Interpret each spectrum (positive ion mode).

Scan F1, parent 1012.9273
very strong, >50%: 1012.927 [precursor]
strong, 15-50%: 601.520 [C39H69O4+],603.535 [C39H71O4+],629.551 [C41H73O4+],687.629 [C45H83O4+],713.644 [C47H85O4+],715.660 [C47H87O4+],995.902 [C65H119O6+ loss of NH3]
medium, 4-15%: 685.615 [C45H81O4+],741.675 [C49H89O4+]
Result: triacylglycerol; TG 62:4; C65H118O6; [M+NH4]+. Sum composition; the individual chains are not resolved. It comes off at 11.3 min.

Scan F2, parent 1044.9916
very strong, >50%: 1044.987 [precursor]
strong, 15-50%: 631.564 [C41H75O4+],717.673 [C47H89O4+],745.705 [C49H93O4+]
medium, 4-15%: 603.531 [C39H71O4+]
weak, <4%: 659.595 [C43H79O4+],689.636,743.684,771.719,1027.962 [C67H127O6+ loss of NH3]
Result: Best ion formula, uncertain: C67H130NO6+. It comes off at 12.2 min.

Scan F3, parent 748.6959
very strong, >50%: 369.352 [C27H45+]
strong, 15-50%: 748.698 [precursor]
medium, 4-15%: 731.670 [C51H87O2+ loss of NH3]
weak, <4%: 161.132,243.211,363.327
Result: CE 24:3, C51H86O2, [M+NH4]+; cholesteryl ester by its class-specific fragments. It comes off at 11.3 min.

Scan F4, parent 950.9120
very strong, >50%: 950.906 [precursor]
strong, 15-50%: 677.643 [C44H85O4+]
medium, 4-15%: 537.488 [C34H65O4+],551.501 [C35H67O4+],565.515,649.613 [C42H81O4+],663.626 [C43H83O4+],691.659 [C45H87O4+]
weak, <4%: 651.606,705.676 [C46H89O4+]
Result: [M+NH4]+ of TG 57:0, C60H116O6 (rule-based lipid annotation). Sum composition; the individual chains are not resolved. It comes off at 11.7 min.

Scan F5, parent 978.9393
very strong, >50%: 978.941 [precursor]
strong, 15-50%: 705.669
medium, 4-15%: 479.480 [C32H63O2+],507.511 [C34H67O2+],565.513,579.533 [C37H71O4+],677.643 [C44H85O4+],691.654,817.801 [C54H105O4+]
weak, <4%: 789.770 [C52H101O4+]
Result: Lipid: TG 59:0 (C62H120O6, [M+NH4]+). Sum composition; the individual chains are not resolved. It comes off at 11.9 min.

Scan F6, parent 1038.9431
very strong, >50%: 1038.940 [precursor]
strong, 15-50%: 715.659 [C47H87O4+]
medium, 4-15%: 627.534 [C41H71O4+],655.565 [C43H75O4+],687.627 [C45H83O4+],739.659 [C49H87O4+],1021.917 [C67H121O6+ loss of NH3]
weak, <4%: 289.252 [C20H33O+],713.641 [C47H85O4+],1003.906 [C67H119O5+ loss of H2O + NH3]
Result: Best ion formula, uncertain: C67H124NO6+. It comes off at 11.4 min.

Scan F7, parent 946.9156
very strong, >50%: 647.635 [C43H83O3+],946.912 [precursor]
strong, 15-50%: 673.651 [C45H85O3+]
medium, 4-15%: 603.533,621.618 [C41H81O3+],675.668 [C45H87O3+],929.902
weak, <4%: 649.618
Result: Best ion formula, uncertain: C61H120NO5+. It comes off at 11.8 min.

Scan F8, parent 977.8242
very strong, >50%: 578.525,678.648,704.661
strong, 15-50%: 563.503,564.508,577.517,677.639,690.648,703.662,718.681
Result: Unassigned. It comes off at 11.7 min.

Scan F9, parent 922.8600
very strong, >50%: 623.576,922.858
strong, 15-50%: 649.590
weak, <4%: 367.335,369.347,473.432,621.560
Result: Not annotated. It comes off at 11.9 min.

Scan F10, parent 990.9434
very strong, >50%: 990.941 [precursor]
strong, 15-50%: 577.519 [C37H69O4+],691.659 [C45H87O4+],717.675 [C47H89O4+]
medium, 4-15%: 605.548 [C39H73O4+],689.643 [C45H85O4+],719.693 [C47H91O4+]
weak, <4%: 549.483,663.627,973.913
Result: Lipid: TG 60:1 (C63H120O6, [M+NH4]+). Sum composition; the individual chains are not resolved. It comes off at 11.9 min.

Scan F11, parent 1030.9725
very strong, >50%: 1030.975 [precursor]
strong, 15-50%: 731.690 [C48H91O4+]
medium, 4-15%: 603.534 [C39H71O4+],617.551 [C40H73O4+],631.563 [C41H75O4+],703.657 [C46H87O4+],717.672 [C47H89O4+]
weak, <4%: 705.680,745.705 [C49H93O4+],1013.948 [C66H125O6+ loss of NH3]
Result: C66H128NO6+; most likely C66H124O6 as [M+NH4]+. No structure assigned. (p = 0.97). It comes off at 12.0 min.

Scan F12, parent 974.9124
very strong, >50%: 675.627 [C44H83O4+],974.908 [precursor]
strong, 15-50%: 603.534 [C39H71O4+]
medium, 4-15%: 563.502 [C36H67O4+],575.501 [C37H67O4+],577.517 [C37H69O4+],589.517 [C38H69O4+],689.643 [C45H85O4+],701.643 [C46H85O4+],703.659 [C46H87O4+]
Result: Level 3: TG 59:2 | C62H116O6 | [M+NH4]+. It comes off at 11.4 min.

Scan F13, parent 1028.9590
very strong, >50%: 1028.959 [precursor]
strong, 15-50%: 729.675 [C48H89O4+]
medium, 4-15%: 603.535 [C39H71O4+],629.544,703.661 [C46H87O4+]
weak, <4%: 617.549 [C40H73O4+],701.649,715.661 [C47H87O4+],743.693 [C49H91O4+],1011.934 [C66H123O6+ loss of NH3]
Result: C66H126NO6+; most likely C66H122O6 as [M+NH4]+. No structure assigned. (p = 0.90). It comes off at 11.7 min.

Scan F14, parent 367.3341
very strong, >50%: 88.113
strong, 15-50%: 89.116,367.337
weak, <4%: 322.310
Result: Unknown. It comes off at 12.0 min.

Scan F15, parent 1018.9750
very strong, >50%: 1018.974 [precursor]
strong, 15-50%: 605.549 [C39H73O4+],717.675 [C47H89O4+],719.689 [C47H91O4+]
medium, 4-15%: 577.519 [C37H69O4+],745.704 [C49H93O4+]
weak, <4%: 633.581 [C41H77O4+],689.644 [C45H85O4+],691.661 [C45H87O4+],747.721 [C49H95O4+]
Result: triacylglycerol; TG 62:1; C65H124O6; [M+NH4]+. It comes off at 12.2 min.

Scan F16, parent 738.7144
very strong, >50%: 369.351 [C27H45+]
strong, 15-50%: 383.368 [C28H47+],738.709 [precursor]
weak, <4%: 147.118,243.207,287.271,301.289,703.591,721.684
Result: Fragments are those of a cholesteryl ester. Mass fits CE 23:1, C50H88O2, as [M+NH4]+. It comes off at 11.8 min.

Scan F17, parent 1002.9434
very strong, >50%: 703.660 [C46H87O4+],1002.943 [precursor]
strong, 15-50%: 603.535 [C39H71O4+]
medium, 4-15%: 589.518 [C38H69O4+],717.677 [C47H89O4+]
weak, <4%: 617.546 [C40H73O4+],689.642 [C45H85O4+],729.673,731.692,985.911 [C64H121O6+ loss of NH3]
Result: triacylglycerol; TG 61:2; C64H120O6; [M+NH4]+. Only the total of carbons and double bonds is known. It comes off at 11.7 min.

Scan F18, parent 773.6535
very strong, >50%: 773.655 [precursor]
weak, <4%: 161.140,184.073 [C5H15NO4P+],369.357,413.272,495.271
Result: SM 39:1;O2, C44H89N2O6P, [M+H]+; sphingomyelin by its class-specific fragments. It comes off at 12.0 min.

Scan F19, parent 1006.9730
very strong, >50%: 1006.976 [precursor]
strong, 15-50%: 507.514 [C34H67O2+]
medium, 4-15%: 593.549 [C38H73O4+],705.676 [C46H89O4+],719.689 [C47H91O4+],733.710 [C48H93O4+],817.801 [C54H105O4+]
weak, <4%: 211.205 [C14H27O+],607.566 [C39H75O4+],845.833 [C56H109O4+]
Result: Level 3: TG 61:0 | C64H124O6 | [M+NH4]+. Sum composition; the individual chains are not resolved. It comes off at 12.3 min.

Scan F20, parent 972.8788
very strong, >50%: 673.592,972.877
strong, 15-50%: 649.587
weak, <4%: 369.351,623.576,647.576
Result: Unassigned. It comes off at 11.7 min.

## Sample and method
Organism: Homo sapiens
This injection: medium: delipidated serum DMEM; method: positive mode QTOF lipidomics; genotype: GCKR wild-type overexpression; treatment: oleic acid 200 uM; time: 24 h; material: cultured hepatoma cells; strain: HuH-7 Lok
Title: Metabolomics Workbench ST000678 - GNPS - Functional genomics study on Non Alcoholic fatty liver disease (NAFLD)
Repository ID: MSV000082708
